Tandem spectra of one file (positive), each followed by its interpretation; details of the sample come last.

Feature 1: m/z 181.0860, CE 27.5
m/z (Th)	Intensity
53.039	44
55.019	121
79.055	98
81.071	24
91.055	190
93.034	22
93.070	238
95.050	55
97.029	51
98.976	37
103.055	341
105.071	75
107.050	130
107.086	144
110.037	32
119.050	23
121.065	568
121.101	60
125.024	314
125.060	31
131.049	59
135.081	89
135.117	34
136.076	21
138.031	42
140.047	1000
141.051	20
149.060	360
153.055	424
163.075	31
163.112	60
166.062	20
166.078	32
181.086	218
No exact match. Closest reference: 4-Allyl-2,6-dimethoxyphenol, C=CCc1cc(OC)c(O)c(OC)c1 ([M+H]+ 195.1016), shifted by -14.0157 (-CH2). So [M+H]+ of C10H12O3. The formula is firmer than the structure.
Peak assignments: 53.039 C4H5+; 55.019 C3H3O+; 79.055 C6H7+; 91.055 C7H7+ loss of C3H6O3; 93.034 C6H5O+ loss of C4H8O2; 95.050 C6H7O+ loss of C4H6O2; 97.029 C5H5O2+ loss of C5H8O; 103.055 C8H7+ loss of C2H6O3; 105.071 C8H9+ loss of C2H4O3; 107.050 C7H7O+ loss of C3H6O2; 119.050 C8H7O+ loss of C2H6O2; 121.065 C8H9O+ loss of C2H4O2; 125.024 C6H5O3+ loss of C4H8; 125.060 C7H9O2+ loss of C3H4O; 131.049 C9H7O+ loss of CH6O2; 135.081 C9H11O+ loss of CH2O2; 140.047 C7H8O3+•; 149.060 C9H9O2+ loss of CH4O; 153.055 C8H9O3+ loss of C2H4; 163.075 C10H11O2+ loss of H2O; 181.086 C10H13O3+ (precursor)

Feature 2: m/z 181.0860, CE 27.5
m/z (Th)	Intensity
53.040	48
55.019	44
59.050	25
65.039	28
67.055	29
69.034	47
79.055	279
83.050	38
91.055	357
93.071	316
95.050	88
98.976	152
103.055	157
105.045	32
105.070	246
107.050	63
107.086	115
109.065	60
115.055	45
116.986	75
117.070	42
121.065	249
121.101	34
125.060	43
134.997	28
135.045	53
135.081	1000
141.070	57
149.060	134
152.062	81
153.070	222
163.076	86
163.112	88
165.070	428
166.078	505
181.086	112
The ion is C10H13O3+.
Candidates for C10H12O3 [M+H]+, with the chance of each: 1-acetyl-2,4-dimethoxybenzene, COc1ccc(C(C)=O)c(OC)c1 (14%); something else (86%)
Peak assignments: 53.040 C4H5+; 55.019 C3H3O+; 69.034 C4H5O+; 79.055 C6H7+; 91.055 C7H7+ loss of C3H6O3; 93.071 C7H9+ loss of C3H4O3; 95.050 C6H7O+ loss of C4H6O2; 103.055 C8H7+ loss of C2H6O3; 105.070 C8H9+ loss of C2H4O3; 107.050 C7H7O+ loss of C3H6O2; 107.086 C8H11+ loss of C2H2O3; 109.065 C7H9O+ loss of C3H4O2; 115.055 C9H7+ loss of CH6O3; 117.070 C9H9+ loss of CH2O2 + H2O; 121.065 C8H9O+ loss of C2H4O2; 125.060 C7H9O2+ loss of C3H4O; 135.045 C8H7O2+ loss of C2H6O; 135.081 C9H11O+ loss of CH2O2; 149.060 C9H9O2+ loss of CH4O; 163.076 C10H11O2+ loss of H2O; 181.086 C10H13O3+ (precursor)

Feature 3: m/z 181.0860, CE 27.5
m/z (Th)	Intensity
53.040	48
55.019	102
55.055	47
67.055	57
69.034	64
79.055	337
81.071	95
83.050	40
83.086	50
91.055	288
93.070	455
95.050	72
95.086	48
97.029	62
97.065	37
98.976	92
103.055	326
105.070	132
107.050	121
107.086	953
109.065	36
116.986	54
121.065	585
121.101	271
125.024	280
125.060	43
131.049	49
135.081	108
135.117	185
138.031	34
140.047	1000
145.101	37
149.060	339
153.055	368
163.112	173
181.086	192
Likely formula C10H12O3 ([M+H]+, ion C10H13O3+).
Peak assignments: 53.040 C4H5+; 55.019 C3H3O+; 55.055 C4H7+; 67.055 C5H7+; 69.034 C4H5O+; 79.055 C6H7+; 81.071 C6H9+; 83.050 C5H7O+ loss of C5H6O2; 83.086 C6H11+ loss of C4H2O3; 91.055 C7H7+ loss of C3H6O3; 93.070 C7H9+ loss of C3H4O3; 95.050 C6H7O+ loss of C4H6O2; 95.086 C7H11+ loss of C3H2O3; 97.029 C5H5O2+ loss of C5H8O; 103.055 C8H7+ loss of C2H6O3; 105.070 C8H9+ loss of C2H4O3; 107.050 C7H7O+ loss of C3H6O2; 107.086 C8H11+ loss of C2H2O3; 121.065 C8H9O+ loss of C2H4O2; 125.024 C6H5O3+ loss of C4H8; 125.060 C7H9O2+ loss of C3H4O; 131.049 C9H7O+ loss of CH6O2; 135.081 C9H11O+ loss of CH2O2; 140.047 C7H8O3+•; 149.060 C9H9O2+ loss of CH4O; 153.055 C8H9O3+ loss of C2H4; 181.086 C10H13O3+ (precursor)

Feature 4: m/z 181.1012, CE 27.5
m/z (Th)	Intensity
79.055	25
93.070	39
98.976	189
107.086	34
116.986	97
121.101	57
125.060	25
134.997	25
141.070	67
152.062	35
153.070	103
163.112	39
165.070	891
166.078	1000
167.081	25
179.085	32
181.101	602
The ion is C14H13+.
Peak assignments: 141.070 C11H9+ loss of C3H4; 153.070 C12H9+ loss of C2H4; 165.070 C13H9+ loss of CH4; 166.078 C13H10+•; 181.101 C14H13+ (precursor)

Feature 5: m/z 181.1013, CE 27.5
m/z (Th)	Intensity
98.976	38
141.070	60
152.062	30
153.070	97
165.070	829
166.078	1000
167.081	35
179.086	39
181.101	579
The ion is C14H13+.
Peak assignments: 141.070 C11H9+ loss of C3H4; 153.070 C12H9+ loss of C2H4; 165.070 C13H9+ loss of CH4; 166.078 C13H10+•; 181.101 C14H13+ (precursor)

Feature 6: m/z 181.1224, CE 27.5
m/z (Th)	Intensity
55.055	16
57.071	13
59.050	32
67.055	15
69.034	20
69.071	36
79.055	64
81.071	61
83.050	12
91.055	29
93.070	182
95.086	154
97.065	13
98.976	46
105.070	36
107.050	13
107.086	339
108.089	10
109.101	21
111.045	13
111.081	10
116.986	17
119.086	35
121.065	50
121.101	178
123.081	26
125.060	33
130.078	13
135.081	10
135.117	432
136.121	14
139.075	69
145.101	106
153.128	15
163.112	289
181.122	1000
Level 2: Dihydroactinidiolide | C11H16O2 | [M+H]+ | CC1(C)CCCC2(C)OC(=O)C=C12 Stereochemistry is not determined. (Benzofurans).
Peak assignments: 55.055 C4H7+; 57.071 C4H9+; 59.050 C3H7O+; 67.055 C5H7+; 69.034 C4H5O+; 69.071 C5H9+; 79.055 C6H7+; 81.071 C6H9+; 91.055 C7H7+ loss of C4H10O2; 93.070 C7H9+ loss of C4H8O2; 95.086 C7H11+ loss of C4H6O2; 97.065 C6H9O+ loss of C5H8O; 105.070 C8H9+ loss of C3H8O2; 107.050 C7H7O+ loss of C4H10O; 107.086 C8H11+ loss of C3H6O2; 109.101 C8H13+ loss of C3H4O2; 111.045 C6H7O2+ loss of C5H10; 119.086 C9H11+ loss of C2H6O2; 121.065 C8H9O+ loss of C3H8O; 121.101 C9H13+ loss of C2H4O2; 123.081 C8H11O+ loss of C3H6O; 125.060 C7H9O2+ loss of C4H8; 135.117 C10H15+ loss of CH2O2; 139.075 C8H11O2+ loss of C3H6; 145.101 C11H13+ loss of 2 H2O; 153.128 C10H17O+ loss of CO; 163.112 C11H15O+ loss of H2O; 181.122 C11H17O2+ (precursor)

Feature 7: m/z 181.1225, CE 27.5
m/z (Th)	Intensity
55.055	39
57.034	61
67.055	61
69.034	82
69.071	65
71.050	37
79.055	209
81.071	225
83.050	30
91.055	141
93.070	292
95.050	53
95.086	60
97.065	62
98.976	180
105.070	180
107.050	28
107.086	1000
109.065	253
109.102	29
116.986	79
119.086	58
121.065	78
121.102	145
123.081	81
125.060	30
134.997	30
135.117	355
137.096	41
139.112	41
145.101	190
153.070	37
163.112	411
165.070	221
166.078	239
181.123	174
Likely formula C11H16O2 ([M+H]+, ion C11H17O2+).
Candidates for C11H16O2 [M+H]+, with the chance of each: Dihydroactinidiolide, CC1(C)CCCC2(C)OC(=O)C=C12 (13%); something else (87%)
Peak assignments: 57.034 C3H5O+; 67.055 C5H7+; 69.034 C4H5O+; 69.071 C5H9+; 79.055 C6H7+; 81.071 C6H9+; 91.055 C7H7+ loss of C4H10O2; 93.070 C7H9+ loss of C4H8O2; 95.050 C6H7O+ loss of C5H10O; 95.086 C7H11+ loss of C4H6O2; 97.065 C6H9O+ loss of C5H8O; 105.070 C8H9+ loss of C3H8O2; 107.086 C8H11+ loss of C3H6O2; 109.065 C7H9O+ loss of C4H8O; 119.086 C9H11+ loss of C2H6O2; 121.065 C8H9O+ loss of C3H8O; 121.102 C9H13+ loss of C2H4O2; 123.081 C8H11O+ loss of C3H6O; 135.117 C10H15+ loss of CH2O2; 137.096 C9H13O+ loss of C2H4O; 139.112 C9H15O+ loss of C2H2O; 145.101 C11H13+ loss of 2 H2O; 163.112 C11H15O+ loss of H2O; 181.123 C11H17O2+ (precursor)

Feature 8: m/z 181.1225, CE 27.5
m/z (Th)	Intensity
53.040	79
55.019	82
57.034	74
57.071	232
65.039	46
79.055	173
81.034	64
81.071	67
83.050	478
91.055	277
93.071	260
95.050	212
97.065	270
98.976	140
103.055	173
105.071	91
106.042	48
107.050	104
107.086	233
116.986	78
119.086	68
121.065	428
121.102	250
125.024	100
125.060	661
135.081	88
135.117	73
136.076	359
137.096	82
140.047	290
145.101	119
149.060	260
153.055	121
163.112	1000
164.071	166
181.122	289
Likely formula C11H16O2 ([M+H]+, ion C11H17O2+).
Peak assignments: 53.040 C4H5+; 55.019 C3H3O+; 57.034 C3H5O+; 57.071 C4H9+; 65.039 C5H5+; 79.055 C6H7+; 81.034 C5H5O+; 81.071 C6H9+; 83.050 C5H7O+ loss of C6H10O; 91.055 C7H7+ loss of C4H10O2; 93.071 C7H9+ loss of C4H8O2; 95.050 C6H7O+ loss of C5H10O; 97.065 C6H9O+ loss of C5H8O; 103.055 C8H7+ loss of C3H10O2; 105.071 C8H9+ loss of C3H8O2; 107.050 C7H7O+ loss of C4H10O; 107.086 C8H11+ loss of C3H6O2; 119.086 C9H11+ loss of C2H6O2; 121.065 C8H9O+ loss of C3H8O; 121.102 C9H13+ loss of C2H4O2; 125.060 C7H9O2+ loss of C4H8; 135.081 C9H11O+ loss of C2H6O; 135.117 C10H15+ loss of CH2O2; 137.096 C9H13O+ loss of C2H4O; 145.101 C11H13+ loss of 2 H2O; 163.112 C11H15O+ loss of H2O; 181.122 C11H17O2+ (precursor)

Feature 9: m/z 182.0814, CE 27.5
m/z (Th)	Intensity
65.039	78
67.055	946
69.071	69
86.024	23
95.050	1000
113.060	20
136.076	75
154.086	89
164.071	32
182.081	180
The ion is C9H12NO3+.
Peak assignments: 65.039 C5H5+; 67.055 C5H7+; 69.071 C5H9+; 95.050 C6H7O+ loss of C3H5NO2; 136.076 C8H10NO+ loss of CH2O2; 154.086 C8H12NO2+ loss of CO; 182.081 C9H12NO3+ (precursor)

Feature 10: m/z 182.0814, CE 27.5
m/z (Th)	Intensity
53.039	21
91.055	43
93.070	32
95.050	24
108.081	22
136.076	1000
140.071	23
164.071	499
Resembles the [M+H-H2O]+ spectrum of 3,4-dihydroxyphenylglycol (OCC(O)c1ccc(O)c(O)c1, m/z 153.0546); the precursor differs by +CH3N. Ion formula C9H12NO3+. The formula is firmer than the structure.
Peak assignments: 93.070 C7H9+ loss of C2H3NO3; 95.050 C6H7O+ loss of C3H5NO2; 108.081 C7H10N+ loss of C2H2O3; 136.076 C8H10NO+ loss of CH2O2; 140.071 C7H10NO2+ loss of C2H2O; 164.071 C9H10NO2+ loss of H2O

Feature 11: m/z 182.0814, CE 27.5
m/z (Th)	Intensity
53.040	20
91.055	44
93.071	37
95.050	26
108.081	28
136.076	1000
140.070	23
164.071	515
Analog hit: 3,4-dihydroxyphenylglycol | OCC(O)c1ccc(O)c(O)c1 | [M+H-H2O]+ | delta +29.0265 | +CH3N. Ion formula C9H12NO3+. Treat the relationship as a lead only.
Peak assignments: 93.071 C7H9+ loss of C2H3NO3; 95.050 C6H7O+ loss of C3H5NO2; 108.081 C7H10N+ loss of C2H2O3; 136.076 C8H10NO+ loss of CH2O2; 140.070 C7H10NO2+ loss of C2H2O; 164.071 C9H10NO2+ loss of H2O

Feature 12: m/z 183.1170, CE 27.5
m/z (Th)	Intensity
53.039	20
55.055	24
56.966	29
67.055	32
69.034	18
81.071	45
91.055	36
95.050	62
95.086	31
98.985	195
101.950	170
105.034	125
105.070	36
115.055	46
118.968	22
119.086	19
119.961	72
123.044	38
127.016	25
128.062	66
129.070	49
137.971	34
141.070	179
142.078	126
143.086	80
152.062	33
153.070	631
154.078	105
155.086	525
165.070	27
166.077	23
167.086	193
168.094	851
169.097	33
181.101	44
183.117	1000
The ion is C14H15+.
Peak assignments: 81.071 C6H9+; 91.055 C7H7+ loss of C7H8; 105.070 C8H9+ loss of C6H6; 115.055 C9H7+ loss of C5H8; 129.070 C10H9+ loss of C4H6; 141.070 C11H9+ loss of C3H6; 142.078 C11H10+•; 143.086 C11H11+ loss of C3H4; 153.070 C12H9+ loss of C2H6; 154.078 C12H10+•; 155.086 C12H11+ loss of C2H4; 167.086 C13H11+ loss of CH4; 168.094 C13H12+•; 183.117 C14H15+ (precursor)

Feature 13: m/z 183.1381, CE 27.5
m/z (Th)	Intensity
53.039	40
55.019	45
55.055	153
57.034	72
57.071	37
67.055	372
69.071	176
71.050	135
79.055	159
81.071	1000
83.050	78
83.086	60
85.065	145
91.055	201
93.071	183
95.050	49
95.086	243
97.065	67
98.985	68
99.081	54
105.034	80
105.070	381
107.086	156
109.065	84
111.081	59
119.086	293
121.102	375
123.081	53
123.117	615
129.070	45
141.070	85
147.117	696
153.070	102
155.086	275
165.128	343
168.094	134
The ion is C11H19O2+.
Peak assignments: 53.039 C4H5+; 55.019 C3H3O+; 55.055 C4H7+; 57.034 C3H5O+; 67.055 C5H7+; 69.071 C5H9+; 71.050 C4H7O+; 79.055 C6H7+; 81.071 C6H9+; 83.050 C5H7O+; 83.086 C6H11+; 85.065 C5H9O+ loss of C6H10O; 91.055 C7H7+ loss of C4H12O2; 93.071 C7H9+ loss of C4H10O2; 95.050 C6H7O+ loss of C5H12O; 95.086 C7H11+ loss of C4H8O2; 97.065 C6H9O+ loss of C5H10O; 99.081 C6H11O+ loss of C5H8O; 105.070 C8H9+ loss of C3H10O2; 107.086 C8H11+ loss of C3H8O2; 109.065 C7H9O+ loss of C4H10O; 111.081 C7H11O+ loss of C4H8O; 119.086 C9H11+ loss of C2H8O2; 121.102 C9H13+ loss of C2H6O2; 123.081 C8H11O+ loss of C3H8O; 123.117 C9H15+ loss of C2H4O2; 147.117 C11H15+ loss of 2 H2O; 165.128 C11H17O+ loss of H2O

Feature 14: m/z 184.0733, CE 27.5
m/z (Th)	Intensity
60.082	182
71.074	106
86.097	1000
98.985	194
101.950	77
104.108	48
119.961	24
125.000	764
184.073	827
Putatively Phosphocholine (C5H15NO4P, [M]+): C[N+](C)(C)CCOP(=O)(O)O No standard was run, so an isomer is possible.
Peak assignments: 60.082 C3H10N+ protonated trimethylamine; 86.097 C5H12N+ loss of H3PO4; 98.985 H4O4P+ loss of C5H11N; 104.108 C5H14NO+ choline; 125.000 C2H6O4P+ loss of C3H9N; 184.073 C5H15NO4P+ (precursor)

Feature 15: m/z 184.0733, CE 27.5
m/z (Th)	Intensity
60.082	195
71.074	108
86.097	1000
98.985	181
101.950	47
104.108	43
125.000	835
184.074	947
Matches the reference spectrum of Phosphocholine. Formula C5H15NO4P, ion [M]+, structure C[N+](C)(C)CCOP(=O)(O)O. Stereochemistry is not determined.
Peak assignments: 60.082 C3H10N+ protonated trimethylamine; 86.097 C5H12N+ loss of H3PO4; 98.985 H4O4P+ loss of C5H11N; 104.108 C5H14NO+ choline; 125.000 C2H6O4P+ loss of C3H9N; 184.074 C5H15NO4P+ (precursor)

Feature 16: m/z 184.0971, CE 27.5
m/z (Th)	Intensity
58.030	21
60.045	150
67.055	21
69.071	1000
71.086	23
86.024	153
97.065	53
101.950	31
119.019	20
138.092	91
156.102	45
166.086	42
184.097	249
The ion is C9H14NO3+.
Peak assignments: 60.045 C2H6NO+; 69.071 C5H9+; 86.024 C3H4NO2+ loss of C6H10O; 97.065 C6H9O+ loss of C3H5NO2; 138.092 C8H12NO+ loss of CH2O2; 156.102 C8H14NO2+ loss of CO; 166.086 C9H12NO2+ loss of H2O; 184.097 C9H14NO3+ (precursor)

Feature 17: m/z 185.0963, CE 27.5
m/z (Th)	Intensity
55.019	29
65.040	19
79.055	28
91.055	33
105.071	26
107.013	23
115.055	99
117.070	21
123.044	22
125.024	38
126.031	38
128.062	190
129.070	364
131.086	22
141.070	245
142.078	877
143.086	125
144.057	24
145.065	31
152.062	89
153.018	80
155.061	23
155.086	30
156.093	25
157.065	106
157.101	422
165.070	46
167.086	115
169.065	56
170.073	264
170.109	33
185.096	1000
The ion is C13H13O+.
Peak assignments: 115.055 C9H7+ loss of C4H6O; 128.062 C10H8+•; 129.070 C10H9+ loss of C3H4O; 141.070 C11H9+ loss of C2H4O; 142.078 C11H10+•; 143.086 C11H11+ loss of C2H2O; 152.062 C12H8+•; 157.065 C11H9O+ loss of C2H4; 157.101 C12H13+ loss of CO; 167.086 C13H11+ loss of H2O; 169.065 C12H9O+ loss of CH4; 170.073 C12H10O+•; 185.096 C13H13O+ (precursor)

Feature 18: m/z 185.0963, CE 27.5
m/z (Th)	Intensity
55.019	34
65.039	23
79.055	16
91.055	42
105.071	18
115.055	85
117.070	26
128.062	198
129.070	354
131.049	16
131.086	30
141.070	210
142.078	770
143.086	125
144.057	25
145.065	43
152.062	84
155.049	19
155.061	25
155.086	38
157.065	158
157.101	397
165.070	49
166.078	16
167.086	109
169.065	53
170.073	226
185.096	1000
The ion is C13H13O+.
Peak assignments: 55.019 C3H3O+; 91.055 C7H7+ loss of C6H6O; 115.055 C9H7+ loss of C4H6O; 128.062 C10H8+•; 129.070 C10H9+ loss of C3H4O; 141.070 C11H9+ loss of C2H4O; 142.078 C11H10+•; 143.086 C11H11+ loss of C2H2O; 145.065 C10H9O+ loss of C3H4; 152.062 C12H8+•; 155.086 C12H11+ loss of CH2O; 157.065 C11H9O+ loss of C2H4; 157.101 C12H13+ loss of CO; 167.086 C13H11+ loss of H2O; 169.065 C12H9O+ loss of CH4; 170.073 C12H10O+•; 185.096 C13H13O+ (precursor)

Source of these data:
Organism listed for the study: Helianthus annuus
Mass spectrometer: Q Exactive
Project: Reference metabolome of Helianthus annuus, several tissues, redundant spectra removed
